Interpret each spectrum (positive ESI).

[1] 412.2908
89.0598; 16.5 C4H9O2+
97.1013; 34.6 C7H13+
107.0856; 14.8 C8H11+
125.0963; 68.8 C8H13O+
133.0861; 21.3 C6H13O3+
157.1225; 100.0 C9H17O2+
169.1225; 21.5 C10H17O2+
239.1476; 13.1
345.1697; 16.7
359.1855; 14.2
363.1805; 14.2
377.1581; 13.7
377.1966; 23.1
395.1627; 14.5
Result: Likely formula C19H38O8 ([M+NH4]+, ion C19H42NO8+). Likely class: Fatty Acyls. Eluted at 7.7 min.

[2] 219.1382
119.0857; 16.0 C9H11+
131.0857; 27.6 C10H11+ loss of C4H8O2
145.1014; 35.8 C11H13+ loss of C3H6O2
149.0600; 31.4 C9H9O2+ loss of C5H10
159.0808; 15.1 C11H11O+ loss of C3H8O
159.1169; 24.3 C12H15+ loss of C2H4O2
173.0967; 12.3 C12H13O+ loss of C2H6O
173.1328; 80.5 C13H17+ loss of CH2O2
177.0909; 14.4 C11H13O2+ loss of C3H6
177.1275; 35.5 C12H17O+ loss of C2H2O
191.1429; 14.6 C13H19O+ loss of CO
201.0909; 40.9
201.1280; 18.0 C14H17O+ loss of H2O
219.1380; 100.0 precursor
Result: The ion is C14H19O2+. Eluted at 7.7 min.

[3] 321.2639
81.0701; 19.7 C6H9+
83.0858; 100.0 C6H11+
89.0599; 65.7
95.0856; 16.8 C7H11+
97.1013; 39.2 C7H13+
107.0856; 16.8 C8H11+
159.1170; 14.1 C12H15+
243.1385; 18.7
257.1542; 19.9
261.1490; 17.3
275.1643; 17.0
285.1485; 15.2
303.1592; 37.3
304.1627; 56.4
Result: Likely formula C17H36O5 ([M+H]+, ion C17H37O5+). Eluted at 7.8 min.

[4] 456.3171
81.0702; 3.5
83.0858; 7.9 C6H11+
89.0599; 26.3 C4H9O2+
97.1013; 37.9 C7H13+
99.0439; 3.9
107.0857; 7.1 C8H11+
109.1013; 3.3
125.0963; 67.9 C8H13O+
133.0861; 16.3 C6H13O3+
157.1226; 100.0 C9H17O2+
169.1225; 28.4 C10H17O2+
177.1125; 6.9 C8H17O4+
283.1754; 12.3 C12H27O7+
421.1776; 4.1
Result: Likely formula C21H42O9 ([M+NH4]+, ion C21H46NO9+). Likely class: Fatty Acyls. Eluted at 7.8 min.

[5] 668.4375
85.0649; 9.1 C5H9O+
88.0395; 37.8 C3H6NO2+
93.0700; 12.4 C7H9+
95.0858; 7.8 C7H11+
107.0855; 12.6 C8H11+
111.0807; 8.5 C7H11O+
119.0857; 10.6 C9H11+
121.1015; 17.7 C9H13+
136.1122; 11.2 C9H14N+
155.1064; 8.6 C9H15O2+
280.1909; 8.5 C16H26NO3+
298.2019; 8.0 C16H28NO4+
650.4254; 16.4 C36H60NO9+ loss of H2O
668.4378; 100.0 precursor
Result: Ion formula probably C36H62NO10+. Eluted at 7.8 min.

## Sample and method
Source given for the study: Ocean Environmental Samples
MS platform: Q Exactive
Method: Q Exactive
Project: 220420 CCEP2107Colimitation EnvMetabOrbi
